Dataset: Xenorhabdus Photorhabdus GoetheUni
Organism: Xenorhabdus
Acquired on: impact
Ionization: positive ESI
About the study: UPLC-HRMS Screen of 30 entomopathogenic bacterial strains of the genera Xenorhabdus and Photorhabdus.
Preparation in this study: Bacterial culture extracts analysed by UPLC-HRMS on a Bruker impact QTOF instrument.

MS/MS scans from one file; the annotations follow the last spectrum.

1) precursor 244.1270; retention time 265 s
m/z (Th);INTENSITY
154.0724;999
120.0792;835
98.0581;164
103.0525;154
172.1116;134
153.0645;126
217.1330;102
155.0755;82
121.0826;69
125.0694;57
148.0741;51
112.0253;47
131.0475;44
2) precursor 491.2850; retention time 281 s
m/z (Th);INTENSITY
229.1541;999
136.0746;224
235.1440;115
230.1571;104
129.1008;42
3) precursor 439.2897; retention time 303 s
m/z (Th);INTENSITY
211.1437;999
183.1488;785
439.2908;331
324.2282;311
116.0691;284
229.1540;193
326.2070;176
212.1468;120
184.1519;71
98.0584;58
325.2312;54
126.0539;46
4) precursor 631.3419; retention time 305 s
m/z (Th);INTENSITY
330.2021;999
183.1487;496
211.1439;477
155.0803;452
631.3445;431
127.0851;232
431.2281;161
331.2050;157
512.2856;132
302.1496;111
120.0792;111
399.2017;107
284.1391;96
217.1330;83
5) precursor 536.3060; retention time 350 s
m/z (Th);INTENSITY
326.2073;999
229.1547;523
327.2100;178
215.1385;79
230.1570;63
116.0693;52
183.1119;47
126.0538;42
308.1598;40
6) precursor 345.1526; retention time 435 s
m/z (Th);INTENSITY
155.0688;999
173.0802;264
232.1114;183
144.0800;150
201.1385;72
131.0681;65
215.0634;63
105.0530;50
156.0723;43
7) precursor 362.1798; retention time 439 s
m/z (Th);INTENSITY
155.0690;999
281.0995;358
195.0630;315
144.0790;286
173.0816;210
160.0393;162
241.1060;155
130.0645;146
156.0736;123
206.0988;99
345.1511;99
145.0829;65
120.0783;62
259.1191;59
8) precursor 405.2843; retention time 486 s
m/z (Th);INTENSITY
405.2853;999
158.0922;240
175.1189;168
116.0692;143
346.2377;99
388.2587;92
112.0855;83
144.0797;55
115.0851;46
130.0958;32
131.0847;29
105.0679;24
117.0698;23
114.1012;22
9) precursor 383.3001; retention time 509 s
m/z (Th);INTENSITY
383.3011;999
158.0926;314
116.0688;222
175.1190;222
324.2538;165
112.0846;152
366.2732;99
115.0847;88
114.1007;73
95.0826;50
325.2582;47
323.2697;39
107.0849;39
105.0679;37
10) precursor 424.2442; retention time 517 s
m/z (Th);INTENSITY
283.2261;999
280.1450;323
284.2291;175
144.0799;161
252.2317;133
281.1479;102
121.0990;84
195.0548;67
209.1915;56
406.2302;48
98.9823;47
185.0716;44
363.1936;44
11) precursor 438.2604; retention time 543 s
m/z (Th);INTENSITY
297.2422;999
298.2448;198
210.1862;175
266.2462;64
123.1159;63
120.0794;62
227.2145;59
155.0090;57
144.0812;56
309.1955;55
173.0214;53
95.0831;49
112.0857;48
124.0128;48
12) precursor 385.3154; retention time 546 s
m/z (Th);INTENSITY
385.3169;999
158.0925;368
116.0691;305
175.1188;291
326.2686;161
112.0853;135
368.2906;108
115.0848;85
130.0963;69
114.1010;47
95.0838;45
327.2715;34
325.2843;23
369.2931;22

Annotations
1 (244.1270): The ion is C10H18N3O4+. Possibly formed in the source.
Peaks: 154.0724 C7H10N2O2+• | 153.0645 C7H9N2O2+ | 148.0741 C9H10NO+ | 131.0475 C9H7O+ | 125.0694 C6H9N2O+ | 120.0792 C8H10N+
2 (491.2850): The ion is C25H39N4O6+. Confidence 0.99.
Peaks: 229.1541 C11H21N2O3+ | 136.0746 C8H10NO+ | 129.1008 C6H13N2O+
3 (439.2897): Likely formula C22H38N4O5 ([M+H]+, ion C22H39N4O5+). Likely class: Polypeptides.
Possible structures for C22H38N4O5 [M+H]+ (probability): CC(C)CC(N)C(=O)N1CCCC1C(=O)NC(CC(C)C)C(=O)N1CCCC1C(=O)O (in silico), p=7% | CCC(C)C(N)C(=O)N1CCCC1C(=O)NC(CC(C)C)C(=O)N1CCCC1C(=O)O (in silico), p=4% | CCC(C)C(NC(=O)C1CCCN1C(=O)C(N)CC(C)C)C(=O)N1CCCC1C(=O)O (in silico), p=3% | none of these, p=86%
Peaks: 439.2908 precursor | 229.1540 C11H21N2O3+ | 211.1437 C11H19N2O2+ | 183.1488 C10H19N2O+ | 126.0539 C6H8NO2+ | 116.0691 C5H10NO2+
4 (631.3419): Likely formula C31H46N6O8 ([M+H]+, ion C31H47N6O8+).
Peaks: 631.3445 precursor | 431.2281 C24H33NO6+• | 217.1330 C13H17N2O+ | 183.1487 C10H19N2O+ | 155.0803 C7H11N2O2+ | 127.0851 C6H11N2O+ | 120.0792 C8H10N+
5 (536.3060): Likely formula C26H41N5O7 ([M+H]+, ion C26H42N5O7+).
Possible structures for C26H41N5O7 [M+H]+ (probability): CCC(C)C(NC(=O)C1CCCN1C(=O)C1CCCN1C(=O)C(NC(=O)C1CCC(=O)N1)C(C)C)C(=O)O (in silico), p=10% | CC(C)CC(NC(=O)C1CCCN1C(=O)C1CCCN1C(=O)C(NC(=O)C1CCC(=O)N1)C(C)C)C(=O)O (in silico), p=6% | none of these, p=84%
Peaks: 229.1547 C14H19N3+• | 215.1385 C10H19N2O3+ | 183.1119 C9H15N2O2+ | 126.0538 C6H8NO2+ | 116.0693 C5H10NO2+
6 (345.1526): The ion is C16H25O8+. Another ion of the same compound would help confirm this.
Peaks: 173.0802 C8H13O4+ | 155.0688 C8H11O3+ | 105.0530 C4H9O3+
7 (362.1798): The ion is C16H28NO8+. Another ion of the same compound would help confirm this.
Peaks: 345.1511 C16H25O8+ | 281.0995 C14H17O6+ | 241.1060 C12H17O5+ | 195.0630 C10H11O4+ | 173.0816 C11H11NO+• | 155.0690 C8H11O3+
8 (405.2843): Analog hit: C10:0 N-Acyl Arginine | CCCCCCCCCC(=O)NC(CCCN=C(N)N)C(=O)O | [M+H]+ | delta +76.0313 | +C6H4. So [M+H]+ of C22H36N4O3.
Peaks: 405.2853 precursor | 388.2587 C22H34N3O3+ | 158.0922 C6H12N3O2+ | 130.0958 C5H12N3O+ | 116.0692 C5H10NO2+ | 115.0851 C5H11N2O+ | 114.1012 C5H12N3+ | 112.0855 C5H10N3+
9 (383.3001): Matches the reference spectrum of FA 14:1 amide of arginine: C20H38N4O3, ion [M+H]+.
Peaks: 383.3011 precursor | 366.2732 C20H36N3O3+ | 107.0849 C8H11+
10 (424.2442): LPE 14:1, C19H38NO7P, [M+H]+; lysophosphatidylethanolamine by its class-specific fragments. The chain is known only by its carbons and double bonds.
Peaks: 283.2261 C17H31O3+ | 252.2317 C16H30NO+ | 144.0799 C10H10N+
11 (438.2604): Fragments are those of a lysophosphatidylethanolamine. Mass fits LPE 15:1, C20H40NO7P, as [M+H]+. Double-bond position and branching are not determined.
Peaks: 266.2462 C17H32NO+ | 155.0090 C3H8O5P+ | 123.1159 C9H15+ | 120.0794 C8H10N+
12 (385.3154): Likely formula C20H40N4O3 ([M+H]+, ion C20H41N4O3+). Confidence 0.98.
Possible structures for C20H40N4O3 [M+H]+ (probability): C14:0 N-Acyl Arginine, CCCCCCCCCCCCCC(=O)NC(CCCN=C(N)N)C(=O)O, p=21% | none of these, p=79%
Peaks: 385.3169 precursor | 325.2843 C19H37N2O2+ | 130.0963 C5H12N3O+ | 116.0691 C5H10NO2+ | 115.0848 C5H11N2O+ | 114.1010 C5H12N3+ | 112.0853 C5H10N3+
